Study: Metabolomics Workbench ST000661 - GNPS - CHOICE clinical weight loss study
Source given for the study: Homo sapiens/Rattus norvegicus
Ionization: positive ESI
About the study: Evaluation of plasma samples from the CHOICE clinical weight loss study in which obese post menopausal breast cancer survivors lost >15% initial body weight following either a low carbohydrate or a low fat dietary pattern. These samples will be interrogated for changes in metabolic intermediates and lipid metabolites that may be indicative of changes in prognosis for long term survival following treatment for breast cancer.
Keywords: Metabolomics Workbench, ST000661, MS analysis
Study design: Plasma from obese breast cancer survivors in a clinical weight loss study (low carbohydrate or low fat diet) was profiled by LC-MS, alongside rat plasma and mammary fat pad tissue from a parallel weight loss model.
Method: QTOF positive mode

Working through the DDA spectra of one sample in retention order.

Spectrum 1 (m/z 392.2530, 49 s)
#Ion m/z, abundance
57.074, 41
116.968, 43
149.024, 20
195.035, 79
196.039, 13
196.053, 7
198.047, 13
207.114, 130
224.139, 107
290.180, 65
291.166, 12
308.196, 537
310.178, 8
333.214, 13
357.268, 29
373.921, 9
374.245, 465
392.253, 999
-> C21H34N3O4+; most likely C21H33N3O4 as [M+H]+. No structure assigned.
Structure candidates for C21H33N3O4 [M+H]+, most likely first: CC(C)(C)C(=O)Nc1cc(NC(=O)C(C)(C)C)c(O)c(NC(=O)C(C)(C)C)c1 (in silico): 4% | CC(C)CC(=O)Nc1cc(NC(=O)CC(C)C)c(O)c(NC(=O)CC(C)C)c1 (in silico): 4% | CCCCC(=O)Nc1cc(NC(=O)CCCC)c(O)c(NC(=O)CCCC)c1 (in silico): 3% | other: 89%

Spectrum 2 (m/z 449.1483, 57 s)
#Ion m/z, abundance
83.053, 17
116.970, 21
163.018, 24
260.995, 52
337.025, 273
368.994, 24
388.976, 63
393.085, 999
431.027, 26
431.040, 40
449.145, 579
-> Unassigned.

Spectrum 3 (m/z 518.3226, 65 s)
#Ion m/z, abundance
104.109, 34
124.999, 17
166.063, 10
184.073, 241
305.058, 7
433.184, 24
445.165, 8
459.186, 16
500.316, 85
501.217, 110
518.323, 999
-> Main product ions: 500.316 C26H47NO6P+, 184.073 C5H15NO4P+, 166.063 C5H13NO3P+, 124.999 C2H6O4P+. Lipid: LPC 18:3 (C26H48NO7P, [M+H]+). The chain is known only by its carbons and double bonds.

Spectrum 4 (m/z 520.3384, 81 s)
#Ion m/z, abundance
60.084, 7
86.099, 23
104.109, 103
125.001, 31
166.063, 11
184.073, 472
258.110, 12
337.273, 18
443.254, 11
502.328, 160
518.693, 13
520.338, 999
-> Fragment formulas: 502.328 C26H49NO6P+, 184.073 C5H15NO4P+, 125.001 C2H6O4P+. Ion formula C26H51NO7P+; adduct and structure open. Class: Glycerophospholipids.

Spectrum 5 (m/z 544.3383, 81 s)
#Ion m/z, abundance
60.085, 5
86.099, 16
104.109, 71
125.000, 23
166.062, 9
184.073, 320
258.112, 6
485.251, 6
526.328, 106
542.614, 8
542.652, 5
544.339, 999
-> Ion formula C28H51NO7P+; adduct and structure open. Class: Glycerophospholipids.

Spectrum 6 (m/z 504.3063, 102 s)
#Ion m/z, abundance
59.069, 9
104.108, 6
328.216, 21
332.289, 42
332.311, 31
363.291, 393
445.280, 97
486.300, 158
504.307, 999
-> Fragment formulas: 486.300 C25H45NO6P+, 363.291 C23H39O3+. [M+H]+ of LPE 20:3, C25H46NO7P (rule-based lipid annotation).

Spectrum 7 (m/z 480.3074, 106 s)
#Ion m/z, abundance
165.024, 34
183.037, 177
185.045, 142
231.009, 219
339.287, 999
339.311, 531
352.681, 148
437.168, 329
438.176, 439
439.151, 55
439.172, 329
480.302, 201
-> LPE 18:1, C23H46NO7P, [M+H]+; lysophosphatidylethanolamine by its class-specific fragments.

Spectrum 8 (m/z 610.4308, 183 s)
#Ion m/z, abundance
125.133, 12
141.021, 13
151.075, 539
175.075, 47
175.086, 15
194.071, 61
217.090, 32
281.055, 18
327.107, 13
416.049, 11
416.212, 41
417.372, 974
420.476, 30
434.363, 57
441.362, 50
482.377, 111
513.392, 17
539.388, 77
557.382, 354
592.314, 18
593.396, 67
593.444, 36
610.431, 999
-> C34H60NO8+; most likely C34H56O8 as [M+NH4]+. No structure assigned. Class: Prenol lipids.
Structure candidates for C34H56O8 [M+NH4]+, most likely first: Cc1c(OC2OC(C(=O)O)C(O)C(O)C2O)cc2c(c1C)OC(C)(CCCC(C)CCCC(C)CCCC(C)C)CC2 (in silico): 19% | other: 81%

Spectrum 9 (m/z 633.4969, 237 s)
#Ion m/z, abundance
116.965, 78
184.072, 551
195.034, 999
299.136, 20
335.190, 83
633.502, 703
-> [M+H]+ of SM 29:1;O2, C34H69N2O6P (rule-based lipid annotation). Only the total of carbons and double bonds is known.

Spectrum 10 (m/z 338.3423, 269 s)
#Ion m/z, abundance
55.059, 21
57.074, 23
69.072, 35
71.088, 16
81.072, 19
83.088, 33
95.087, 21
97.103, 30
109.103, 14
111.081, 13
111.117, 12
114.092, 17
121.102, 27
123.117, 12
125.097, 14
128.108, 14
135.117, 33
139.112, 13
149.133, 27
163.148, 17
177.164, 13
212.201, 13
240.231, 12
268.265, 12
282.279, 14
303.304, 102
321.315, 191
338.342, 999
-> Ion formula C22H44NO+; adduct and structure open. Class: Fatty Acyls.

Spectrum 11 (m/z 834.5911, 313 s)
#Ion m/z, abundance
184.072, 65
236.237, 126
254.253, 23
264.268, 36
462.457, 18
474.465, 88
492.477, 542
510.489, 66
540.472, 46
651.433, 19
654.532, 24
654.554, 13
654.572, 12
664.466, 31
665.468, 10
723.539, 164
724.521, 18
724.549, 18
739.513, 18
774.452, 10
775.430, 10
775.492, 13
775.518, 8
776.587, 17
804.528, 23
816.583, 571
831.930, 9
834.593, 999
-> C44H84NO13+; most likely C44H83NO13 as [M+H]+. No structure assigned. Class: Sphingolipids.

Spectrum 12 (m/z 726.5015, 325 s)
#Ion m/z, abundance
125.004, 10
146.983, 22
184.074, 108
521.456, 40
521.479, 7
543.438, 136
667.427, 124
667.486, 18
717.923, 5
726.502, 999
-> [M+Na]+ of PC 30:1, C38H74NO8P.
